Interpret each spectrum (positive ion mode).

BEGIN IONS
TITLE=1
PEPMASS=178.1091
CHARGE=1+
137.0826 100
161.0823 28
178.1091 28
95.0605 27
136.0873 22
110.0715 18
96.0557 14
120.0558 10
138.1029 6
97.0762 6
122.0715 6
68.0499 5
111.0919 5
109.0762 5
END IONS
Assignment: Composition C8H12N5+; not identified further. Estimated probability 1.00. RT = 445 s.
Peak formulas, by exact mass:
  m/z 178.1091 C8H12N5+ precursor
  m/z 161.0823 C8H9N4+ (loss of NH3)
  m/z 138.1029 C7H12N3+ (loss of CN2)
  m/z 137.0826 C6H9N4+ (loss of C2H3N)
  m/z 136.0873 C7H10N3+ (loss of CH2N2)
  m/z 122.0715 C6H8N3+ (loss of C2H4N2)
  m/z 120.0558 C6H6N3+ (loss of C2H6N2)
  m/z 111.0919 C6H11N2+ (loss of C2HN3)
  m/z 110.0715 C5H8N3+ (loss of C3H4N2)
  m/z 109.0762 C6H9N2+ (loss of C2H3N3)
  m/z 97.0762 C5H9N2+ (loss of C3H3N3)
  m/z 96.0557 C4H6N3+ (loss of C4H6N2)
  m/z 95.0605 C5H7N2+ (loss of C3H5N3)
  m/z 68.0499 C4H6N+ (loss of C4H6N4)

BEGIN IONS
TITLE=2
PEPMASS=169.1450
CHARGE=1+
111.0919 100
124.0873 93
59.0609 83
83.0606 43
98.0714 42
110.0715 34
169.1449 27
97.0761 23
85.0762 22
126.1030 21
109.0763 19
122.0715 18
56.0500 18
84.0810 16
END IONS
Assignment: Composition C8H17N4+; not identified further. Estimated probability 0.99. RT = 433 s.
Peak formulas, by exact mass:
  m/z 169.1449 C8H17N4+ precursor
  m/z 126.1030 C6H12N3+ (loss of C2H5N)
  m/z 124.0873 C6H10N3+ (loss of C2H7N)
  m/z 111.0919 C6H11N2+ (loss of C2H6N2)
  m/z 110.0715 C5H8N3+ (loss of C3H9N)
  m/z 109.0763 C6H9N2+ (loss of C2H8N2)
  m/z 98.0714 C4H8N3+ (loss of C4H9N)
  m/z 97.0761 C5H9N2+ (loss of C3H8N2)
  m/z 85.0762 C4H9N2+ (loss of C4H8N2)
  m/z 84.0810 C5H10N+ (loss of C3H7N3)
  m/z 83.0606 C4H7N2+ (loss of C4H10N2)
  m/z 59.0609 C2H7N2+ (loss of C6H10N2)
  m/z 56.0500 C3H6N+ (loss of C5H11N3)

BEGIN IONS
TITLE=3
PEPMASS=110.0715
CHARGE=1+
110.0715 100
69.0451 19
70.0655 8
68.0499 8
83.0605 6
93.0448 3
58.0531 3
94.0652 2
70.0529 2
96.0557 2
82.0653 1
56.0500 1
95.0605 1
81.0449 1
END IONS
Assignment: Composition C5H8N3+; not identified further. Estimated probability 1.00. RT = 432 s.
Peak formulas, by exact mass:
  m/z 110.0715 C5H8N3+ precursor
  m/z 96.0557 C4H6N3+ (loss of CH2)
  m/z 93.0448 C5H5N2+ (loss of NH3)
  m/z 83.0605 C4H7N2+ (loss of HCN)
  m/z 81.0449 C4H5N2+ (loss of CH3N)
  m/z 70.0655 C4H8N+ (loss of CN2)
  m/z 69.0451 C3H5N2+ (loss of C2H3N)
  m/z 68.0499 C4H6N+ (loss of CH2N2)
  m/z 56.0500 C3H6N+ (loss of C2H2N2)

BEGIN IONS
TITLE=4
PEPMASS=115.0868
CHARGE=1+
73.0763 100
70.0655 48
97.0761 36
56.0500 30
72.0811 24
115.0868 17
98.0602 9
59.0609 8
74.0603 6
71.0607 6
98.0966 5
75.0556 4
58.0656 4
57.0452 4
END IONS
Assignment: C5H11N2O+; most likely C5H10N2O as [M+H]+. No structure assigned. Estimated probability 0.89. RT = 447 s.
Peak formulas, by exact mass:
  m/z 115.0868 C5H11N2O+ precursor
  m/z 98.0602 C5H8NO+ (loss of NH3)
  m/z 97.0761 C5H9N2+ (loss of H2O)
  m/z 75.0556 C2H7N2O+ (loss of C3H4)
  m/z 74.0603 C3H8NO+ (loss of C2H3N)
  m/z 73.0763 C3H9N2+ (loss of C2H2O)
  m/z 72.0811 C4H10N+ (loss of HNCO)
  m/z 71.0607 C3H7N2+ (loss of C2H4O)
  m/z 70.0655 C4H8N+ (loss of CH3NO)
  m/z 59.0609 C2H7N2+ (loss of C3H4O)
  m/z 58.0656 C3H8N+ (loss of C2H3NO)
  m/z 57.0452 C2H5N2+ (loss of C3H6O)
  m/z 56.0500 C3H6N+ (loss of C2H5NO)

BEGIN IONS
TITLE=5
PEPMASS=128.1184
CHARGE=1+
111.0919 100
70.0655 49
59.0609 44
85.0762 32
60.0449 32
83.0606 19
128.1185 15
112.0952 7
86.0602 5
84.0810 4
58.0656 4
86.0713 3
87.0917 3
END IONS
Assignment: Composition C6H14N3+; not identified further. Estimated probability 1.00. RT = 447 s.
Peak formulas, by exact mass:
  m/z 128.1185 C6H14N3+ precursor
  m/z 111.0919 C6H11N2+ (loss of NH3)
  m/z 85.0762 C4H9N2+ (loss of C2H5N)
  m/z 84.0810 C5H10N+ (loss of CH4N2)
  m/z 83.0606 C4H7N2+ (loss of C2H7N)
  m/z 70.0655 C4H8N+ (loss of C2H6N2)
  m/z 59.0609 C2H7N2+ (loss of C4H7N)
  m/z 58.0656 C3H8N+ (loss of C3H6N2)
Chance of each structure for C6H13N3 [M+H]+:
  2-(2-methyl-4,5-dihydroimidazol-1-yl)ethanamine, CC1=NCCN1CCN: 10%
  not listed: 90%

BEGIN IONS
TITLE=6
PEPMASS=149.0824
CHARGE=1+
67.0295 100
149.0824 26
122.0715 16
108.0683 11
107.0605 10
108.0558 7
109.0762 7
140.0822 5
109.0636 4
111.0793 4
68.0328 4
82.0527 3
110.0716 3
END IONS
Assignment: Composition C7H9N4+; not identified further. Estimated probability 1.00. RT = 446 s.
Peak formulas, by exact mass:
  m/z 149.0824 C7H9N4+ precursor
  m/z 122.0715 C6H8N3+ (loss of HCN)
  m/z 109.0762 C6H9N2+ (loss of CN2)
  m/z 108.0683 C6H8N2+•
  m/z 108.0558 C5H6N3+ (loss of C2H3N)
  m/z 107.0605 C6H7N2+ (loss of CH2N2)
  m/z 67.0295 C3H3N2+ (loss of C4H6N2)

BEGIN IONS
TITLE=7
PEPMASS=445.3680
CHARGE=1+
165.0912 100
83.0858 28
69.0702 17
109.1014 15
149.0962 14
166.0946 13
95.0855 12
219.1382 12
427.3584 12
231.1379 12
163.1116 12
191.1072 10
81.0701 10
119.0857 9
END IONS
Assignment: Composition C29H49O3+; not identified further. Class: Prenol lipids. Estimated probability 1.00. RT = 423 s.
Peak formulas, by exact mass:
  m/z 427.3584 C29H47O2+ (loss of H2O)
  m/z 231.1379 C15H19O2+
  m/z 219.1382 C14H19O2+
  m/z 191.1072 C12H15O2+
  m/z 165.0912 C10H13O2+
  m/z 163.1116 C11H15O+
  m/z 149.0962 C10H13O+
  m/z 119.0857 C9H11+
  m/z 109.1014 C8H13+
  m/z 95.0855 C7H11+
  m/z 83.0858 C6H11+
  m/z 81.0701 C6H9+
  m/z 69.0702 C5H9+

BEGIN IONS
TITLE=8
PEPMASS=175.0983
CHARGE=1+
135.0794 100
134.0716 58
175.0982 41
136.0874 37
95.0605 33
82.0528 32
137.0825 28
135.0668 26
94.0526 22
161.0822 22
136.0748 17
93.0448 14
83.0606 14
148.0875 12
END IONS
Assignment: Composition C9H11N4+; not identified further. Estimated probability 0.94. RT = 440 s.
Peak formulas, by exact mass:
  m/z 175.0982 C9H11N4+ precursor
  m/z 161.0822 C8H9N4+ (loss of CH2)
  m/z 148.0875 C8H10N3+ (loss of HCN)
  m/z 137.0825 C6H9N4+ (loss of C3H2)
  m/z 136.0874 C7H10N3+ (loss of C2HN)
  m/z 135.0794 C7H9N3+•
  m/z 135.0668 C6H7N4+ (loss of C3H4)
  m/z 134.0716 C7H8N3+ (loss of C2H3N)
  m/z 95.0605 C5H7N2+ (loss of C4H4N2)
  m/z 94.0526 C5H6N2+•
  m/z 93.0448 C5H5N2+ (loss of C4H6N2)
  m/z 83.0606 C4H7N2+ (loss of C5H4N2)

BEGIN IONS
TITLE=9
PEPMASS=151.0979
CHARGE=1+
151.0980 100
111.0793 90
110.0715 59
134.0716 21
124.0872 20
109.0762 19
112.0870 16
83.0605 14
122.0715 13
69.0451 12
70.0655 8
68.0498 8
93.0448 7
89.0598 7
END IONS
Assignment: Composition C7H11N4+; not identified further. Estimated probability 0.99. RT = 441 s.
Peak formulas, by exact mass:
  m/z 151.0980 C7H11N4+ precursor
  m/z 134.0716 C7H8N3+ (loss of NH3)
  m/z 124.0872 C6H10N3+ (loss of HCN)
  m/z 122.0715 C6H8N3+ (loss of CH3N)
  m/z 112.0870 C5H10N3+ (loss of C2HN)
  m/z 110.0715 C5H8N3+ (loss of C2H3N)
  m/z 109.0762 C6H9N2+ (loss of CH2N2)
  m/z 93.0448 C5H5N2+ (loss of C2H6N2)
  m/z 83.0605 C4H7N2+ (loss of C3H4N2)
  m/z 70.0655 C4H8N+ (loss of C3H3N3)
  m/z 69.0451 C3H5N2+ (loss of C4H6N2)
  m/z 68.0498 C4H6N+ (loss of C3H5N3)

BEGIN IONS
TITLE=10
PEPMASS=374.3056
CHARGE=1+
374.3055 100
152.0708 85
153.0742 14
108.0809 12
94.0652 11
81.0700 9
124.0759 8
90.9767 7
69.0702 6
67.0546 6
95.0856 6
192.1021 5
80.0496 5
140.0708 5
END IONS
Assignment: Composition C24H40NO2+; not identified further. Estimated probability 0.95. RT = 431 s.
Peak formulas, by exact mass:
  m/z 374.3055 C24H40NO2+ precursor
  m/z 192.1021 C11H14NO2+ (loss of C13H26)
  m/z 152.0708 C8H10NO2+
  m/z 140.0708 C7H10NO2+
  m/z 124.0759 C7H10NO+
  m/z 108.0809 C7H10N+
  m/z 95.0856 C7H11+
  m/z 94.0652 C6H8N+
  m/z 81.0700 C6H9+
  m/z 80.0496 C5H6N+
  m/z 69.0702 C5H9+
  m/z 67.0546 C5H7+

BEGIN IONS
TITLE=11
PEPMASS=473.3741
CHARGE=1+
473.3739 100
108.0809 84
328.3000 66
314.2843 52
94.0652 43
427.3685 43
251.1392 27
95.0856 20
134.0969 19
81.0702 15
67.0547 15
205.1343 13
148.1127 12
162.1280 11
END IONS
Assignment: Composition C29H49N2O3+; not identified further. Estimated probability 0.90. RT = 432 s.
Peak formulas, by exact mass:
  m/z 473.3739 C29H49N2O3+ precursor
  m/z 427.3685 C28H47N2O+ (loss of CH2O2)
  m/z 328.3000 C23H38N+ (loss of C6H11NO3)
  m/z 314.2843 C22H36N+ (loss of C7H13NO3)
  m/z 251.1392 C13H19N2O3+
  m/z 205.1343 C12H17N2O+
  m/z 162.1280 C11H16N+
  m/z 148.1127 C10H14N+
  m/z 134.0969 C9H12N+
  m/z 108.0809 C7H10N+
  m/z 95.0856 C7H11+
  m/z 94.0652 C6H8N+
  m/z 81.0702 C6H9+
  m/z 67.0547 C5H7+

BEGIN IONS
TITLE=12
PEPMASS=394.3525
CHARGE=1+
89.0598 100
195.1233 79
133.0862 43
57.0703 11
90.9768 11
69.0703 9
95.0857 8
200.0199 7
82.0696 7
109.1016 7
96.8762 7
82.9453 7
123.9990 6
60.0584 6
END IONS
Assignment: C21H48NO5+; most likely C21H44O5 as [M+NH4]+. No structure assigned. Class: Organooxygen compounds. Estimated probability 0.94. RT = 427 s.
Peak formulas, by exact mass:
  m/z 195.1233 C8H19O5+ (loss of C13H29N)
  m/z 109.1016 C8H13+
  m/z 95.0857 C7H11+
  m/z 69.0703 C5H9+
  m/z 57.0703 C4H9+
Chance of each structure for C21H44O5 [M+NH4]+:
  2-[2-[2-(2-tridecoxyethoxy)ethoxy]ethoxy]ethanol, CCCCCCCCCCCCCOCCOCCOCCOCCO: 13%
  2-[2-[2-(2-tridecan-7-yloxyethoxy)ethoxy]ethoxy]ethanol, CCCCCCC(CCCCCC)OCCOCCOCCOCCO: 6%
  CCCCCCCCCCCC(C)OCCOCCOCCOCCO (in silico): 4%
  not listed: 77%

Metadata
Species: Homo sapiens
Mass spectrometer: Q Exactive
Study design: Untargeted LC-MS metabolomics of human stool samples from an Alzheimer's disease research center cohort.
Material: stool
Title: U19 Stanford ADRC Samples
Tags: metabolomics, stool samples
